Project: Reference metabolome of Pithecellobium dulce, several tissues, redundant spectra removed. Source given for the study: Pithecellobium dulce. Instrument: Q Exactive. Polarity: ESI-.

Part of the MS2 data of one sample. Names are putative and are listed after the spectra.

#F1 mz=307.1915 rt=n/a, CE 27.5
Large (10-100%) at m/z 209.118 [C12H17O3-]	307.192 [C18H27O4- (precursor)]	185.118 [C10H17O3-]	289.181 [C18H25O3-]	171.103 [C9H15O3-]	181.124 [C11H17O2-]	245.191 [C17H25O-]	165.129 [C11H17O-]	151.113 [C10H15O-]	97.066 [C6H9O-]	191.107 [C12H15O2-]	121.066 [C8H9O-]	125.097 [C8H13O-]	59.014 [C2H3O2-]	57.035 [C3H5O-]	263.201	71.014 [C3H3O2-]	279.197 [C17H27O3-]	111.082 [C7H11O-]	153.092 [C9H13O2-]	155.108 [C9H15O2-].
Small (0-10%) at m/z 179.108 [C11H15O2-].
#F2 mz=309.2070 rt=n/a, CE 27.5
Large (10-100%) at m/z 309.207 [C18H29O4- (precursor)]	291.197 [C18H27O3-].
Small (0-10%) at m/z 292.200	211.134 [C12H19O3-]	247.206 [C17H27O-]	181.123 [C11H17O2-]	165.128 [C11H17O-]	97.066 [C6H9O-]	71.035	273.185 [C18H25O2-]	113.097 [C7H13O-]	195.139 [C12H19O2-]	193.123 [C12H17O2-]	240.137.
#F3 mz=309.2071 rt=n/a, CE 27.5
Large (10-100%) at m/z 309.207 [C18H29O4- (precursor)]	291.197 [C18H27O3-]	171.103 [C9H15O3-]	59.014 [C2H3O2-]	99.009 [C4H3O3-]	251.166 [C15H23O3-]	137.097 [C9H13O-]	96.960	71.050 [C4H7O-]	209.154 [C13H21O2-].
Small (0-10%) at m/z 97.066 [C6H9O-]	292.200	101.024 [C4H5O3-]	163.040 [C9H7O3-]	197.118 [C11H17O3-]	185.118 [C10H17O3-]	125.098 [C8H13O-]	265.181 [C16H25O3-]	61.988	71.014 [C3H3O2-]	152.084	119.050 [C8H7O-].
#F4 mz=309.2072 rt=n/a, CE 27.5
Large (10-100%) at m/z 309.206 [C18H29O4- (precursor)]	291.196 [C18H27O3-]	155.108 [C9H15O2-]	171.103 [C9H15O3-]	137.097 [C9H13O-]	265.217 [C17H29O2-]	83.050 [C5H7O-]	193.124 [C12H17O2-]	84.022	80.027 [C5H4O-•]	292.200	209.155 [C13H21O2-].
Small (0-10%) at m/z 153.092 [C9H13O2-]	139.113 [C9H15O-]	99.082 [C6H11O-]	247.206 [C17H27O-]	59.014 [C2H3O2-]	151.077 [C9H11O2-]	125.097 [C8H13O-]	151.113 [C10H15O-]	209.119 [C12H17O3-]	263.200.
#F5 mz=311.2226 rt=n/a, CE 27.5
Large (10-100%) at m/z 311.223 [C18H31O4- (precursor)]	171.103 [C9H15O3-]	293.212 [C18H29O3-].
Small (0-10%) at m/z 201.113 [C10H17O4-]	59.014 [C2H3O2-]	139.113 [C9H15O-]	185.118 [C10H17O3-]	211.134 [C12H19O3-]	127.113 [C8H15O-]	275.201 [C18H27O2-]	183.103 [C10H15O3-]	125.097 [C8H13O-]	155.108 [C9H15O2-]	172.106	197.118 [C11H17O3-].
#F6 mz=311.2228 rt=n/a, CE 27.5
Large (10-100%) at m/z 311.223 [C18H31O4- (precursor)].
Small (0-10%) at m/z 195.139 [C12H19O2-]	293.212 [C18H29O3-]	59.014 [C2H3O2-]	167.144 [C11H19O-]	183.139 [C11H19O2-]	213.150 [C12H21O3-]	69.966	115.077 [C6H11O2-]	211.134 [C12H19O3-]	242.153	249.223 [C17H29O-]	113.097 [C7H13O-]	127.076 [C7H11O2-]	294.216	128.085	183.013	251.113	267.232	283.227	69.962	265.217 [C17H29O2-].
#F7 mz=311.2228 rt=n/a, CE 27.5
Large (10-100%) at m/z 311.223 [C18H31O4- (precursor)]	293.212 [C18H29O3-]	59.014 [C2H3O2-].
Small (0-10%) at m/z 294.216	171.102 [C9H15O3-]	61.988	139.113 [C9H15O-]	195.139 [C12H19O2-]	177.128 [C12H17O-].
#F8 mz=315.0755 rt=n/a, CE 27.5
Large (10-100%) at m/z 315.075 [C10H19O9S- (precursor)]	96.960 [HO4S-].
Small (0-10%) at m/z 241.002 [C6H9O8S-].
#F9 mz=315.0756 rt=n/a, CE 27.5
Large (10-100%) at m/z 315.076 [C10H19O9S- (precursor)]	96.960 [HO4S-].
Small (0-10%) at m/z 241.002 [C6H9O8S-].
#F10 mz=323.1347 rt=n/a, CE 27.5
Large (10-100%) at m/z 323.135 [C13H23O9- (precursor)]	59.014 [C2H3O2-]	85.030 [C4H5O2-]	89.025 [C3H5O3-]	71.014 [C3H3O2-]	101.025 [C4H5O3-]	149.046 [C5H9O5-]	119.035 [C4H7O4-]	147.030 [C5H7O5-]	113.025 [C5H5O3-]	128.072	263.057	129.075.
Small (0-10%) at m/z 144.067	175.041 [C10H7O3-]	72.993 [C2HO3-]	57.034 [C3H5O-]	191.020 [C6H7O7-]	87.009 [C3H3O3-]	179.056 [C6H11O6-]	73.030 [C3H5O2-]	99.009 [C4H3O3-].
#F11 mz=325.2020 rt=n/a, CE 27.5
Large (10-100%) at m/z 307.191 [C18H27O4-]	209.118 [C12H17O3-]	325.202 [C18H29O5- (precursor)]	171.103 [C9H15O3-]	185.118 [C10H17O3-]	127.077 [C7H11O2-]	153.092 [C9H13O2-]	197.118 [C11H17O3-]	308.196	289.181 [C18H25O3-].
Small (0-10%) at m/z 59.014 [C2H3O2-]	71.014 [C3H3O2-]	238.120	83.050 [C5H7O-]	210.122	125.098 [C8H13O-]	97.066 [C6H9O-]	135.082 [C9H11O-]	139.077 [C8H11O2-].
#F12 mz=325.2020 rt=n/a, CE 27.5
Large (10-100%) at m/z 325.202 [C18H29O5- (precursor)]	201.113 [C10H17O4-]	213.113 [C11H17O4-]	307.192 [C18H27O4-]	125.097 [C8H13O-]	197.118 [C11H17O3-]	289.181 [C18H25O3-]	211.134 [C12H19O3-]	111.082 [C7H11O-].
Small (0-10%) at m/z 209.118 [C12H17O3-]	109.066 [C7H9O-]	171.103 [C9H15O3-]	59.014 [C2H3O2-]	151.113 [C10H15O-]	137.097 [C9H13O-]	57.035 [C3H5O-]	237.150 [C14H21O3-]	123.082 [C8H11O-]	261.186 [C17H25O2-]	97.066 [C6H9O-]	127.113 [C8H15O-]	71.050 [C4H7O-].
#F13 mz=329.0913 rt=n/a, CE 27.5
Large (10-100%) at m/z 329.091 [C11H21O9S- (precursor)]	96.960 [HO4S-].
Small (0-10%) at m/z 241.002 [C6H9O8S-].
#F14 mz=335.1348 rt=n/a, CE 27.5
Large (10-100%) at m/z 85.030 [C4H5O2-]	191.020 [C6H7O7-]	57.034 [C3H5O-]	129.020 [C5H5O4-].
Small (0-10%) at m/z 147.030 [C5H7O5-]	59.014 [C2H3O2-]	143.108 [C8H15O2-]	335.132 [C14H23O9- (precursor)].
#F15 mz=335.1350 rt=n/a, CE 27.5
Large (10-100%) at m/z 85.030 [C4H5O2-]	191.020 [C6H7O7-]	57.034 [C3H5O-]	147.030 [C5H7O5-]	129.020 [C5H5O4-].
Small (0-10%) at m/z 59.014 [C2H3O2-]	96.960	111.009 [C5H3O3-]	71.014 [C3H3O2-]	335.136 [C14H23O9- (precursor)]	143.108 [C8H15O2-]	115.004 [C4H3O4-].
#F16 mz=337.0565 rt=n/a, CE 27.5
Large (10-100%) at m/z 85.030 [C4H5O2-]	173.009 [C6H5O6-]	129.020 [C5H5O4-]	147.030 [C5H7O5-]	145.030 [C9H5O2-]	119.050 [C8H7O-]	57.034 [C3H5O-]	163.040 [C9H7O3-].
Small (0-10%) at m/z 83.014 [C4H3O2-]	231.066 [C13H11O4-]	337.057 [C15H13O9- (precursor)]	117.035 [C8H5O-].
#F17 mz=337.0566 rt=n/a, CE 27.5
Large (10-100%) at m/z 85.030 [C4H5O2-]	163.040 [C9H7O3-]	119.050 [C8H7O-]	145.030 [C9H5O2-]	191.020 [C6H7O7-]	129.020 [C5H5O4-]	57.034 [C3H5O-]	231.066 [C13H11O4-]	111.009 [C5H3O3-]	147.030 [C5H7O5-].
Small (0-10%) at m/z 191.056	117.035 [C8H5O-]	83.014 [C4H3O2-]	173.009 [C6H5O6-]	69.928	84.022	337.057 [C15H13O9- (precursor)].
#F18 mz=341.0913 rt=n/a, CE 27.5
Large (10-100%) at m/z 341.091 [C12H21O9S- (precursor)]	96.960 [HO4S-]	193.051 [C10H9O4-]	134.038 [C8H6O2-•].
Small (0-10%) at m/z 59.014 [C2H3O2-]	71.014 [C3H3O2-]	85.030 [C4H5O2-]	89.025 [C3H5O3-]	79.957	101.025 [C4H5O3-]	241.002 [C6H9O8S-]	69.035 [C4H5O-]	147.045 [C9H7O2-]	253.088.
#F19 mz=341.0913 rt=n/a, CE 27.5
Large (10-100%) at m/z 341.091 [C12H21O9S- (precursor)]	96.960 [HO4S-].
Small (0-10%) at m/z 59.014 [C2H3O2-]	71.014 [C3H3O2-]	138.057	79.957	241.002 [C6H9O8S-].
#F20 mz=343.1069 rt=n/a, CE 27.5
Large (10-100%) at m/z 343.107 [C12H23O9S- (precursor)]	96.960 [HO4S-].
Small (0-10%) at m/z 241.002 [C6H9O8S-].
#F21 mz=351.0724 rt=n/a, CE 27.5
Large (10-100%) at m/z 101.061 [C5H9O2-]	85.030 [C4H5O2-]	125.025 [C6H5O3-]	163.040 [C9H7O3-]	119.050 [C8H7O-]	205.035 [C7H9O7-]	145.030 [C9H5O2-]	59.014 [C2H3O2-]	81.035 [C5H5O-]	113.025 [C5H5O3-]	75.009 [C2H3O3-]	71.014 [C3H3O2-]	99.009 [C4H3O3-]	249.061	98.956	96.960	187.025 [C7H7O6-]	72.993 [C2HO3-]	161.046 [C6H9O5-]	57.034 [C3H5O-].
Small (0-10%) at m/z 87.009 [C3H3O3-]	111.009 [C5H3O3-].
#F22 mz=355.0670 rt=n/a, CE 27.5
Large (10-100%) at m/z 85.030 [C4H5O2-]	209.030 [C6H9O8- (*OC(C(=O)O)C(O)C(O)C(O)C(=O)O)]	191.020 [C6H7O7- (*C(C(=O)O)C(O)C(O)C(O)C(=O)O)]	147.030 [C5H7O5-]	129.020	57.034.
Small (0-10%) at m/z 59.014 [C2H3O2- acetate or sugar cross-ring ion]	71.014 [C3H3O2-].
#F23 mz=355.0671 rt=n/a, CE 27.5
Large (10-100%) at m/z 85.030 [C4H5O2-]	209.030 [C6H9O8- (*OC(C(=O)O)C(O)C(O)C(O)C(=O)O)]	191.020 [C6H7O7- (*C(C(=O)O)C(O)C(O)C(O)C(=O)O)]	57.034.
Small (0-10%) at m/z 147.030 [C5H7O5-]	129.019	59.014 [C2H3O2- acetate or sugar cross-ring ion]	71.014 [C3H3O2-]	111.009 [C5H3O3-].
#F24 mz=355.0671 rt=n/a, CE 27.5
Large (10-100%) at m/z 85.030 [C4H5O2-]	209.030 [C6H9O8-]	191.020 [C6H7O7-]	57.034	147.030 [C5H7O5-].
Small (0-10%) at m/z 59.014 [C2H3O2-]	129.020	71.014 [C3H3O2-].
#F25 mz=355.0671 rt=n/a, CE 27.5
Large (10-100%) at m/z 85.030 [C4H5O2-]	191.020 [C6H7O7-]	209.030 [C6H9O8-]	57.034	147.030 [C5H7O5-].
Small (0-10%) at m/z 149.046	129.020 [C5H5O4-]	59.014.

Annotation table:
F1 (307.1915): Ion formula C18H27O4-; adduct and structure open.
F2 (309.2070): Ion formula C18H29O4-; adduct and structure open.
F3 (309.2071): Ion formula C18H29O4-; adduct and structure open.
F4 (309.2072): Ion formula C18H29O4-; adduct and structure open.
F5 (311.2226): Ion formula C18H31O4-; adduct and structure open.
F6 (311.2228): Ion formula C18H31O4-; adduct and structure open.
F7 (311.2228): Ion formula C18H31O4-; adduct and structure open.
F8 (315.0755): C10H19O9S-; most likely C10H20O9S as [M-H]-. No structure assigned. Likely class: Organooxygen compounds.
Ranked candidates for C10H20O9S [M-H]-: CC(C)COC1OC(CO)C(O)C(OS(=O)(=O)O)C1O, p=9%; CCCCOC1OC(CO)C(O)C(OS(=O)(=O)O)C1O (in silico), p=5%; CC(C)COC1OC(COS(=O)(=O)O)C(O)C(O)C1O, p=3%; none of these, p=83%
F9 (315.0756): C10H19O9S-; most likely C10H20O9S as [M-H]-. No structure assigned.
Ranked candidates for C10H20O9S [M-H]-: CC(C)COC1OC(CO)C(O)C(OS(=O)(=O)O)C1O, p=9%; CCCCOC1OC(CO)C(O)C(OS(=O)(=O)O)C1O (in silico), p=5%; CC(C)COC1OC(COS(=O)(=O)O)C(O)C(O)C1O, p=3%; none of these, p=83%
F10 (323.1347): C13H23O9-; most likely C13H24O9 as [M-H]-. No structure assigned.
F11 (325.2020): Ion formula C18H29O5-; adduct and structure open.
F12 (325.2020): Ion formula C18H29O5-; adduct and structure open.
F13 (329.0913): C11H21O9S-; most likely C11H22O9S as [M-H]-. No structure assigned.
F14 (335.1348): C14H23O9-; most likely C14H24O9 as [M-H]-. No structure assigned.
F15 (335.1350): C14H23O9-; most likely C14H24O9 as [M-H]-. No structure assigned.
F16 (337.0565): Formula only (level 4): C15H14O9, [M-H]-.
F17 (337.0566): Ion formula C15H13O9-; adduct and structure open.
F18 (341.0913): C12H21O9S-; most likely C12H22O9S as [M-H]-. No structure assigned.
F19 (341.0913): C12H21O9S-; most likely C12H22O9S as [M-H]-. No structure assigned.
F20 (343.1069): C12H23O9S-; most likely C12H24O9S as [M-H]-. No structure assigned.
F21 (351.0724): Ion formula C16H15O9-; adduct and structure open.
F22 (355.0670): C15H16O10, seen as [M-H]-. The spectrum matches Coumaroyl + C6H9O8, O=C(C=Cc1ccc(O)cc1)OC(C(=O)O)C(O)C(O)C(O)C(=O)O (MSI level 2).
F23 (355.0671): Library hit: Coumaroyl + C6H9O8; C15H16O10; [M-H]-; O=C(C=Cc1ccc(O)cc1)OC(C(=O)O)C(O)C(O)C(O)C(=O)O.
F24 (355.0671): Tentative: Coumaroyl + C6H9O8 (C15H16O10, [M-H]-), C(=O)(O)C(OC(=O)C=Cc1ccc(O)cc1)C(O)C(O)C(O)C(=O)O, or a close isomer.
F25 (355.0671): Level 3: C15H16O10 | [M-H]- | Coumaroyl + C6H9O8 or isomer | O=C(C=Cc1ccc(O)cc1)OC(C(=O)O)C(O)C(O)C(O)C(=O)O
